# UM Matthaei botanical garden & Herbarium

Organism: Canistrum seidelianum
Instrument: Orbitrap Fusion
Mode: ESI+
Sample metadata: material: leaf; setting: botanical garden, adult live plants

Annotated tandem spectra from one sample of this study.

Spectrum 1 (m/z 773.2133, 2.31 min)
85.0634 39
130.0300 36
191.1421 50
253.8948 40
287.0551 610 C15H11O6+
336.2432 68
336.2814 75
384.0993 48
425.4355 70
449.1079 999 C21H21O11+
466.2950 45
585.7266 60
611.1595 268 C27H31O16+
704.8699 47
745.9643 51
Annotation: Ion formula C33H41O21+; adduct and structure open. Class: Flavonoids.

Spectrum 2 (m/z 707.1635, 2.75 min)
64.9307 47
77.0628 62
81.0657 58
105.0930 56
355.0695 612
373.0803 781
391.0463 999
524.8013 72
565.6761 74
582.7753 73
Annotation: Unknown.

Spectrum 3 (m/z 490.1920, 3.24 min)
83.0497 234 C5H7O+
85.0291 134 C4H5O2+
97.0290 171 C5H5O2+
109.0285 102 C6H5O2+
111.0442 109 C6H7O2+
127.0391 244 C6H7O3+
139.0391 999 C7H7O3+
145.0496 175 C6H9O4+
157.0496 695 C7H9O4+
179.0714 86 C10H11O3+
245.0815 119 C14H13O4+
263.0921 136 C14H15O5+
283.0819 230 C13H15O7+
301.0911 665 C13H17O8+
319.1020 811 C13H19O9+
336.1417 75
336.1777 153
425.2713 86
Annotation: Likely formula C21H28O12 ([M+NH4]+, ion C21H32NO12+). Class: Organooxygen compounds.

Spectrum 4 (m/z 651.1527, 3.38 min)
80.9086 55
82.8804 69
142.9408 58
233.2666 71
242.9591 56 C2H4NaO12+
276.8236 72
295.7162 72
321.8030 65
327.0446 92
336.1721 112 C22H24O3+•
336.2084 87
336.2601 81
489.1009 766 C21H22NaO12+
651.1533 999 C27H32NaO17+ precursor
Annotation: Ion formula C27H32NaO17+; adduct and structure open.

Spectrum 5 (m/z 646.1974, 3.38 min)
82.8790 33
85.0289 37
137.0235 499 C7H5O3+
188.9720 37
287.0546 999 C15H11O6+
305.0651 45 C15H13O7+
329.0658 41 C17H13O7+
336.2027 68 C15H30NO7+
336.2377 59
336.2905 41
449.1086 184 C21H21O11+
555.3920 43
609.2780 49
Annotation: Likely formula C27H32O17 ([M+NH4]+, ion C27H36NO17+).

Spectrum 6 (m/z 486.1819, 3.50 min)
55.0187 38
97.0287 224 C5H5O2+
99.0446 166 C5H7O2+
109.0287 999 C6H5O2+
125.0376 44
127.0390 208 C6H7O3+
145.0493 250 C6H9O4+
183.0124 46
205.0708 710 C8H13O6+
211.9252 46
229.0708 87 C10H13O6+
374.7360 47
479.7398 50
Annotation: Likely formula C18H28O14 ([M+NH4]+, ion C18H32NO14+).
Candidates for C18H28O14 [M+NH4]+, with the chance of each: CC(=O)OCC1OC(OC2(COC(C)=O)OC(CO)C(O)C2O)C(O)C(OC(C)=O)C1O, p=6%; CC(=O)OCC1OC(CO)(OC2OC(CO)C(O)C(OC(C)=O)C2O)C(O)C1OC(C)=O, p=5%; CC(=O)OCC1OC(OC2(CO)OC(COC(C)=O)C(OC(C)=O)C2O)C(O)C(O)C1O, p=4%; not listed, p=85%

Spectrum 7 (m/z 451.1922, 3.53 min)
73.0291 387 C3H5O2+
85.0290 739 C4H5O2+
97.0290 190 C5H5O2+
115.0393 114 C5H7O3+
127.0390 226 C6H7O3+
140.0706 999 C7H10NO2+
145.0497 474 C6H9O4+
163.0603 192 C6H11O5+
182.0811 959 C9H12NO3+
206.0811 737 C11H12NO3+
236.0912 106 C12H14NO4+
248.0901 92
266.1032 89
284.1125 178 C13H18NO6+
287.0552 222
288.0580 180 C10H12N2O8+•
289.0612 368
302.1235 447 C13H20NO7+
Annotation: Likely formula C18H27NO11 ([M+NH4]+, ion C18H31N2O11+).

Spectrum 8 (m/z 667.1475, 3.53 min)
321.0585 91 C13H14NaO8+
339.0691 143 C13H16NaO9+
343.0417 239 C15H12NaO8+
505.0951 999 C21H22NaO13+
667.1473 428 C27H32NaO18+ precursor
Annotation: Likely formula C27H32O18 ([M+Na]+, ion C27H32NaO18+).

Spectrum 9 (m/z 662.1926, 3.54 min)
111.0445 48 C6H7O2+
137.0233 960 C7H5O3+
139.0389 79 C7H7O3+
155.0338 999 C7H7O4+
167.0338 654 C8H7O4+
299.0758 226 C13H15O8+
Annotation: Likely formula C27H32O18 ([M+NH4]+, ion C27H36NO18+).

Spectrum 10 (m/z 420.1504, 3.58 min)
85.0289 926 C4H5O2+
87.0081 159 C3H3O3+
97.0289 216 C5H5O2+
99.0444 124 C5H7O2+
105.0186 788 C3H5O4+
109.0287 260 C6H5O2+
127.0391 999 C6H7O3+
137.0597 284 C8H9O2+
145.0495 596 C6H9O4+
159.0288 240 C6H7O5+
161.0595 113 C10H9O2+
179.0702 498 C10H11O3+
189.0394 158 C7H9O6+
203.0704 170 C12H11O3+
221.0808 258 C12H13O4+
231.0498 340 C9H11O7+
245.0807 305 C14H13O4+
263.0913 432 C14H15O5+
Annotation: Likely formula C17H22O11 ([M+NH4]+, ion C17H26NO11+).
Candidates for C17H22O11 [M+NH4]+, with the chance of each: O=C(O)CC(=O)OCC1OC(OCCc2ccc(O)c(O)c2)C(O)C(O)C1O (in silico), p=13%; not listed, p=87%

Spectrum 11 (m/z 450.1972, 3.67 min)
71.0498 54 C4H7O+
85.0291 49 C4H5O2+
89.0602 999 C4H9O2+
97.0287 92 C5H5O2+
109.0288 51 C6H5O2+
127.0392 95 C6H7O3+
135.0653 309 C5H11O4+
137.0593 42 C8H9O2+
145.0496 118 C6H9O4+
179.0706 40 C10H11O3+
221.0813 48 C12H13O4+
245.0807 64 C14H13O4+
247.0411 41
261.0969 73 C11H17O7+
263.0919 112
279.1080 39
288.0577 58 C7H14NO11+
409.0773 43
Annotation: Likely formula C19H28O11 ([M+NH4]+, ion C19H32NO11+).
Candidates for C19H28O11 [M+NH4]+, with the chance of each: CC(O)C(C)(O)C(=O)OCC1OC(OCCc2ccc(O)c(O)c2)C(O)C(O)C1O (in silico), p=16%; not listed, p=84%

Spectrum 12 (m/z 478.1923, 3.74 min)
85.0290 567 C4H5O2+
97.0292 93 C5H5O2+
103.0393 537 C4H7O3+
109.0288 73 C6H5O2+
127.0391 748 C6H7O3+
137.0602 127 C8H9O2+
145.0495 999 C6H9O4+
163.0600 665 C6H11O5+
187.0607 110 C8H11O5+
205.0703 64 C8H13O6+
221.0813 76 C12H13O4+
245.0815 124 C14H13O4+
263.0924 177
271.0819 83 C12H15O7+
289.0923 71 C12H17O8+
307.1043 153
336.1876 111
336.2542 99
Annotation: Likely formula C20H28O12 ([M+NH4]+, ion C20H32NO12+).

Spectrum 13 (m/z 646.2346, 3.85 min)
85.0290 149 C4H5O2+
97.0288 55 C5H5O2+
123.0442 999 C7H7O2+
127.0391 287 C6H7O3+
137.0600 57 C8H9O2+
145.0495 235 C6H9O4+
165.0545 79 C9H9O3+
169.0495 360 C8H9O4+
179.0700 66 C10H11O3+
203.0709 56 C12H11O3+
221.0815 56 C12H13O4+
245.0810 114 C14H13O4+
253.0704 76 C12H13O6+
263.0915 212 C14H15O5+
277.0699 77 C14H13O6+
295.0816 149 C14H15O7+
313.0916 306 C14H17O8+
431.1338 140
Annotation: Likely formula C28H36O16 ([M+NH4]+, ion C28H40NO16+). Class: Organooxygen compounds.

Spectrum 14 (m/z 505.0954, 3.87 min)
159.0049 45 C7H4NaO3+
207.0261 62 C8H8NaO5+
343.0422 999 C15H12NaO8+
369.0796 101 C14H18NaO10+
505.0950 927 C21H22NaO13+ precursor
Annotation: Likely formula C21H22O13 ([M+Na]+, ion C21H22NaO13+).
Candidates for C21H22O13 [M+Na]+, with the chance of each: O=C(Cc1c(O)cc(O)cc1OC(=O)c1ccc(O)c(O)c1)OC1OC(CO)C(O)C(O)C1O, p=12%; not listed, p=88%

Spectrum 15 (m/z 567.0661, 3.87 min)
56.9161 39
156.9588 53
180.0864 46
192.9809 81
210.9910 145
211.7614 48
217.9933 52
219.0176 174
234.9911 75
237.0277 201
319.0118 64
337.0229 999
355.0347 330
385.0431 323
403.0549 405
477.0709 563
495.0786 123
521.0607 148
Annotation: No annotation.

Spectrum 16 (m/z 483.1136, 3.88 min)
85.0290 36
111.0442 120 C6H7O2+
137.0234 884 C7H5O3+
139.0389 223 C7H7O3+
155.0339 999 C7H7O4+
167.0339 635 C8H7O4+
Annotation: Ion formula C21H23O13+; adduct and structure open.

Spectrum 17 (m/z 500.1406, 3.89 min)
111.0443 58 C6H7O2+
137.0234 633 C7H5O3+
139.0391 138 C7H7O3+
155.0339 999 C7H7O4+
167.0339 779 C8H7O4+
Annotation: Likely formula C21H22O13 ([M+NH4]+, ion C21H26NO13+).
Candidates for C21H22O13 [M+NH4]+, with the chance of each: O=C(O)Cc1c(O)cc(OC2OC(CO)C(O)C(O)C2O)cc1OC(=O)c1ccc(O)c(O)c1, p=15%; O=C(O)Cc1c(O)cc(O)cc1OC1OC(COC(=O)c2ccc(O)c(O)c2)C(O)C(O)C1O (in silico), p=4%; not listed, p=81%

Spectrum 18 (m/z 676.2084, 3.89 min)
85.0289 126 C4H5O2+
127.0389 43 C6H7O3+
145.0496 57 C6H9O4+
149.0233 81 C8H5O3+
231.0646 98 C13H11O4+
259.0602 999 C14H11O5+
283.0597 47 C16H11O5+
285.0395 200 C15H9O6+
303.0499 688 C15H11O7+
327.0504 36
Annotation: Likely formula C28H34O18 ([M+NH4]+, ion C28H38NO18+).

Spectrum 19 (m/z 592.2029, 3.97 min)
175.0391 77 C10H7O3+
178.0867 161 C10H12NO2+
207.0652 999 C11H11O4+
224.0917 499 C11H14NO4+
351.1075 74 C17H19O8+
369.1185 41 C17H21O9+
Annotation: Likely formula C28H33NO13 ([M+H]+, ion C28H34NO13+).

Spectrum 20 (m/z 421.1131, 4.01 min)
85.0289 112 C4H5O2+
127.0393 42 C6H7O3+
149.0234 133 C8H5O3+
231.0650 161 C13H11O4+
259.0600 999 C14H11O5+
Annotation: Likely formula C20H20O10 ([M+H]+, ion C20H21O10+).

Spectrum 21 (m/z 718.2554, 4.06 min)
85.0289 307 C4H5O2+
97.0288 130 C5H5O2+
105.0185 144 C3H5O4+
109.0287 539 C6H5O2+
127.0391 999 C6H7O3+
137.0597 229 C8H9O2+
145.0494 302 C6H9O4+
147.0288 136 C5H7O5+
179.0700 168 C10H11O3+
213.0391 186 C9H9O6+
221.0806 163 C12H13O4+
231.0498 381 C9H11O7+
245.0807 460 C14H13O4+
263.0914 265 C14H15O5+
339.0707 109 C15H15O9+
357.0815 338 C15H17O10+
375.0916 378 C15H19O11+
511.1457 141 C23H27O13+
Annotation: Likely formula C31H40O18 ([M+NH4]+, ion C31H44NO18+).

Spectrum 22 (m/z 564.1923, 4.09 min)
81.0342 97 C5H5O+
85.0289 360 C4H5O2+
97.0288 193 C5H5O2+
103.0394 71 C4H7O3+
105.0185 193 C3H5O4+
109.0287 560 C6H5O2+
127.0391 999 C6H7O3+
137.0598 65 C8H9O2+
145.0495 407 C6H9O4+
147.0290 70 C5H7O5+
159.0288 112 C6H7O5+
163.0600 89 C6H11O5+
213.0393 209 C9H9O6+
231.0500 432 C9H11O7+
245.0814 105 C14H13O4+
249.0605 83 C9H13O8+
291.0710 93 C11H15O9+
375.0938 76 C15H19O11+
Annotation: Likely formula C23H30O15 ([M+NH4]+, ion C23H34NO15+).

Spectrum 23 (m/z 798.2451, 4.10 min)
85.0290 42 C4H5O2+
97.0289 30
127.0393 54 C6H7O3+
137.0233 999 C7H5O3+
139.0390 38
145.0496 82 C6H9O4+
155.0338 330 C7H7O4+
167.0338 221 C8H7O4+
281.0654 49 C13H13O7+
299.0758 129 C13H15O8+
303.0502 36
465.1023 42 C21H21O12+
Annotation: Likely formula C35H40O20 ([M+NH4]+, ion C35H44NO20+).

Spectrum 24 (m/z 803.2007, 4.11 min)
177.0545 174 C10H9O3+
303.0497 999 C15H11O7+
641.1469 114
803.1965 84 C37H39O20+ precursor
Annotation: Likely formula C37H38O20 ([M+H]+, ion C37H39O20+). Class: Flavonoids.
Candidates for C37H38O20 [M+H]+, with the chance of each: COc1cc(C=CC(=O)OCC2OC(OC3C(Oc4c(-c5ccc(O)c(O)c5)oc5cc(O)cc(O)c5c4=O)OC(CO)C(O)C3O)C(O)C(O)C2O)ccc1O, p=18%; COc1cc(C=CC(=O)OCC2OC(Oc3c(-c4ccc(O)c(O)c4)oc4cc(O)cc(O)c4c3=O)C(OC3OC(CO)C(O)C(O)C3O)C(O)C2O)ccc1O, p=14%; COc1cc(C=CC(=O)OC2C(Oc3c(-c4ccc(O)c(O)c4)oc4cc(OC5OC(CO)C(O)C(O)C5O)cc(O)c4c3=O)OC(CO)C(O)C2O)ccc1O, p=4%; not listed, p=64%

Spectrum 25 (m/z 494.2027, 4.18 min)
102.9523 40
104.0837 33
149.0599 117 C9H9O2+
153.0911 48 C9H13O2+
177.0545 203 C10H9O3+
181.0861 174 C10H13O3+
182.0945 57
191.0701 125 C11H11O3+
192.0783 150 C11H12O3+•
209.0808 999 C11H13O4+
210.0885 173 C11H14O4+•
223.0600 975 C11H11O5+
254.1099 39
281.7300 39
326.1318 43
336.1548 83
336.1912 62
359.3088 42
Annotation: Likely formula C24H28O10 ([M+NH4]+, ion C24H32NO10+).
Candidates for C24H28O10 [M+NH4]+, with the chance of each: COc1cc(C(=O)C(COC(C)=O)Oc2c(OC)cc(C)cc2OC)cc(OC)c1OC(C)=O, p=8%; COc1cc(C(OC(C)=O)C(C)Oc2c(OC)cc(C=CC(=O)O)cc2OC)cc(OC)c1O (in silico), p=4%; not listed, p=88%

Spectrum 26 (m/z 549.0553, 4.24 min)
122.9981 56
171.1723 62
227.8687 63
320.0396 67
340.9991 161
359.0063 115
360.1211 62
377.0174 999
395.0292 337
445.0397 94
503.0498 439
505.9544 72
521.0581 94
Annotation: No confident match or formula.

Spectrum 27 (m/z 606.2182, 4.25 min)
78.8968 50
131.1467 56
175.0387 101 C10H7O3+
192.1015 134 C11H14NO2+
207.0650 999 C11H11O4+
238.1076 706 C12H16NO4+
265.2577 63
336.1933 80
Annotation: Likely formula C29H35NO13 ([M+H]+, ion C29H36NO13+).

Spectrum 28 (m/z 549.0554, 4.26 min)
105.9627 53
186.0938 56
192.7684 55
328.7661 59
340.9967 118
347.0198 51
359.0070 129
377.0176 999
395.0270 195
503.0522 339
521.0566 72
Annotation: Not annotated.

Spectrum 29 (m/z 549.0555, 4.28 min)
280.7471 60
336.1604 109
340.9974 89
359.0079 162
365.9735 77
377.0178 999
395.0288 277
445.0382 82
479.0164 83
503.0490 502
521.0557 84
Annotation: No annotation.
